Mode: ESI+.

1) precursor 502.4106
> 257.1747 (I=100) = C14H25O4+
> 113.0598 (I=23) = C6H9O2+
> 109.1012 (I=17) = C8H13+
> 131.0705 (I=16) = C6H11O3+
> 239.1654 (I=11) = C14H23O3+
> 85.0650 (I=9) = C5H9O+
> 127.1117 (I=9) = C8H15O+
> 95.0491 (I=7) = C6H7O+
> 247.1708 (I=5)
> 229.1791 (I=5) = C13H25O3+
Ion C28H56NO6+, likely [M+NH4]+ of C28H52O6; structure open. (p = 0.93). RT 11.3 min.

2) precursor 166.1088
> 125.0823 (I=100) = C5H9N4+ loss of C2H3N
> 124.0871 (I=43) = C6H10N3+ loss of CH2N2
> 166.1093 (I=31) = C7H12N5+ (precursor)
> 149.0821 (I=19) = C7H9N4+ loss of NH3
> 107.0605 (I=4)
> 148.0868 (I=4)
Ion formula C7H12N5+; adduct and structure open. (p = 1.00). RT 11.3 min.

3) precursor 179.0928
> 137.0824 (I=100) = C6H9N4+ loss of C2H2O
> 179.0932 (I=26) = C8H11N4O+ (precursor)
> 95.0605 (I=21) = C5H7N2+ loss of C3H4N2O
> 138.1026 (I=8)
> 120.0559 (I=5) = C6H6N3+ loss of C2H5NO
> 161.0822 (I=5) = C8H9N4+ loss of H2O
> 97.0762 (I=5) = C5H9N2+ loss of C3H2N2O
> 162.1029 (I=5)
> 110.0716 (I=5) = C5H8N3+ loss of C3H3NO
> 81.0449 (I=5) = C4H5N2+ loss of C4H6N2O
> 136.0870 (I=4) = C7H10N3+ loss of HNCO
> 96.0557 (I=4) = C4H6N3+ loss of C4H5NO
> 138.0665 (I=4)
> 97.0399 (I=4)
> 122.0715 (I=3)
Ion formula C8H11N4O+; adduct and structure open. (p = 1.00). RT 11.4 min.

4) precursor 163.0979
> 163.0980 (I=100) = C8H11N4+ (precursor)
> 122.0714 (I=100) = C6H8N3+ loss of C2H3N
> 136.0870 (I=42) = C7H10N3+ loss of HCN
> 123.0791 (I=34) = C6H9N3+•
> 82.0528 (I=33)
> 81.0449 (I=33) = C4H5N2+ loss of C4H6N2
> 140.0819 (I=17)
> 97.0762 (I=16) = C5H9N2+ loss of C3H2N2
> 95.0605 (I=10) = C5H7N2+ loss of C3H4N2
> 121.0762 (I=4) = C7H9N2+ loss of CH2N2
Ion formula C8H11N4+; adduct and structure open. (p = 1.00). RT 11.4 min.

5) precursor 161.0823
> 161.0824 (I=100) = C8H9N4+ (precursor)
> 121.0636 (I=82) = C6H7N3+•
> 120.0557 (I=67) = C6H6N3+ loss of C2H3N
> 93.0449 (I=19) = C5H5N2+ loss of C3H4N2
> 79.0293 (I=17) = C4H3N2+ loss of C4H6N2
> 134.0715 (I=14) = C7H8N3+ loss of HCN
> 138.0664 (I=14)
> 119.0603 (I=4) = C7H7N2+ loss of CH2N2
> 107.0604 (I=4) = C6H7N2+ loss of C2H2N2
> 95.0603 (I=4) = C5H7N2+ loss of C3H2N2
> 96.0447 (I=4)
Ion formula C8H9N4+; adduct and structure open. (p = 1.00). RT 11.5 min.

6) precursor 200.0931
> 160.0746 (I=100) = C8H8N4+•
> 200.0931 (I=97) = C10H10N5+ (precursor)
> 159.0668 (I=92) = C8H7N4+ loss of C2H3N
> 136.0507 (I=89)
> 118.0401 (I=69) = C6H4N3+ loss of C4H6N2
> 109.0398 (I=30)
> 133.0636 (I=22) = C7H7N3+•
> 132.0558 (I=19) = C7H6N3+ loss of C3H4N2
> 173.0824 (I=13) = C9H9N4+ loss of HCN
> 177.0771 (I=7)
> 122.0711 (I=5) = C6H8N3+ loss of C4H2N2
> 146.0714 (I=5) = C8H8N3+ loss of C2H2N2
> 81.0699 (I=4)
> 120.0555 (I=4)
> 105.0451 (I=4)
> 81.0450 (I=4)
> 177.0089 (I=4)
> 171.1806 (I=3)
Ion formula C10H10N5+; adduct and structure open. (p = 0.93). RT 11.5 min.

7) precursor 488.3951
> 271.1906 (I=100) = C15H27O4+
> 113.0598 (I=22) = C6H9O2+
> 131.0708 (I=18) = C6H11O3+
> 123.1171 (I=11) = C9H15+
> 253.1800 (I=11) = C15H25O3+
> 81.0702 (I=8) = C6H9+
> 95.0492 (I=8) = C6H7O+
> 141.1268 (I=7) = C9H17O+
> 391.3431 (I=7) = C22H47O5+ loss of C5H7NO
> 85.0649 (I=7) = C5H9O+
> 89.0599 (I=6)
> 95.0861 (I=3)
> 83.0856 (I=3)
Ion formula C27H54NO6+; adduct and structure open. Class: Fatty Acyls. (p = 0.97). RT 11.5 min.

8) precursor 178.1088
> 137.0822 (I=100) = C6H9N4+ loss of C2H3N
> 178.1087 (I=85) = C8H12N5+ (precursor)
> 161.0823 (I=73) = C8H9N4+ loss of NH3
> 136.0870 (I=42) = C7H10N3+ loss of CH2N2
> 110.0714 (I=36) = C5H8N3+ loss of C3H4N2
> 95.0605 (I=32) = C5H7N2+ loss of C3H5N3
> 96.0557 (I=24) = C4H6N3+ loss of C4H6N2
> 120.0557 (I=19) = C6H6N3+ loss of C2H6N2
> 135.0662 (I=8) = C6H7N4+ loss of C2H5N
> 122.0719 (I=8) = C6H8N3+ loss of C2H4N2
> 136.0743 (I=7)
> 154.0981 (I=7)
> 151.0978 (I=7) = C7H11N4+ loss of HCN
> 138.0900 (I=7)
> 109.0760 (I=6) = C6H9N2+ loss of C2H3N3
> 121.0633 (I=5)
> 111.0788 (I=5)
> 94.0525 (I=5)
> 124.0868 (I=5) = C6H10N3+ loss of C2H2N2
> 86.0236 (I=4)
> 134.0711 (I=4) = C7H8N3+ loss of CH4N2
> 111.0914 (I=4) = C6H11N2+ loss of C2HN3
> 98.0711 (I=4)
> 149.0820 (I=4)
> 81.0449 (I=3)
> 138.0661 (I=3)
> 119.0603 (I=3)
Ion formula C8H12N5+; adduct and structure open. (p = 1.00). RT 11.5 min.

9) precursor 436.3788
> 172.1334 (I=100) = C9H18NO2+
> 154.1228 (I=81) = C9H16NO+
> 109.1013 (I=14) = C8H13+
> 418.3684 (I=5) = C27H48NO2+ loss of H2O
> 137.0962 (I=4)
Ion C27H50NO3+, likely [M+H]+ of C27H49NO3; structure open. (p = 0.93). RT 11.5 min.

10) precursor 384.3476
> 338.3419 (I=100) = C22H44NO+ loss of CH2O2
> 343.1319 (I=41)
> 321.3156 (I=28) = C22H41O+ loss of CH5NO2
> 97.1013 (I=26) = C7H13+
> 303.3058 (I=25) = C22H39+ loss of CH7NO3
> 83.0857 (I=21) = C6H11+
> 95.0857 (I=17) = C7H11+
> 81.0701 (I=17) = C6H9+
> 135.1169 (I=14) = C10H15+
> 111.1169 (I=13) = C8H15+
> 121.1015 (I=12) = C9H13+
> 109.1012 (I=12) = C8H13+
> 149.1327 (I=11) = C11H17+
> 114.0915 (I=9) = C6H12NO+
> 240.2315 (I=8) = C15H30NO+
> 97.0649 (I=7) = C6H9O+
> 128.1073 (I=6) = C7H14NO+
> 123.1169 (I=6) = C9H15+
> 93.0701 (I=6) = C7H9+
> 256.2270 (I=6) = C15H30NO2+
> 100.0758 (I=6) = C5H10NO+
> 111.0807 (I=6) = C7H11O+
> 85.1013 (I=6) = C6H13+
> 107.0857 (I=5) = C8H11+
> 125.0964 (I=5) = C8H13O+
> 156.1388 (I=4) = C9H18NO+
> 139.1123 (I=4) = C9H15O+
> 177.1635 (I=4) = C13H21+
> 205.1950 (I=4)
> 153.1275 (I=4)
> 127.1122 (I=4)
> 86.0603 (I=4)
> 191.1793 (I=3)
> 142.1229 (I=3)
> 137.1321 (I=3)
> 125.1326 (I=3)
Ion C23H46NO3+, likely [M+H]+ of C23H45NO3; structure open. (p = 0.97). RT 11.5 min.
Structure candidates for C23H45NO3 [M+H]+, most likely first: 14% 23-amino-23-oxotricosanoic acid, NC(=O)CCCCCCCCCCCCCCCCCCCCCC(=O)O; 86% something else

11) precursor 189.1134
> 148.0870 (I=100) = C8H10N3+ loss of C2H3N
> 107.0605 (I=70) = C6H7N2+ loss of C4H6N2
> 189.1136 (I=47) = C10H13N4+ (precursor)
> 149.0950 (I=4)
Ion formula C10H13N4+; adduct and structure open. (p = 0.99). RT 11.6 min.

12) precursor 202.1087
> 161.0823 (I=100) = C8H9N4+ loss of C2H3N
> 202.1087 (I=43) = C10H12N5+ (precursor)
> 120.0557 (I=20) = C6H6N3+ loss of C4H6N2
> 179.0928 (I=18)
> 93.0448 (I=11) = C5H5N2+
> 79.0294 (I=9) = C4H3N2+
> 134.0714 (I=7) = C7H8N3+ loss of C3H4N2
> 121.0635 (I=5)
> 175.0977 (I=5) = C9H11N4+ loss of HCN
> 162.0899 (I=4)
Ion formula C10H12N5+; adduct and structure open. (p = 0.99). RT 11.6 min.

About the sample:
Source given for the study: environmental samples
Mass spectrometer: Q Exactive
This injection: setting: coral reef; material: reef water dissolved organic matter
Dataset: Moorea2021 Diel PearlJam Recharge
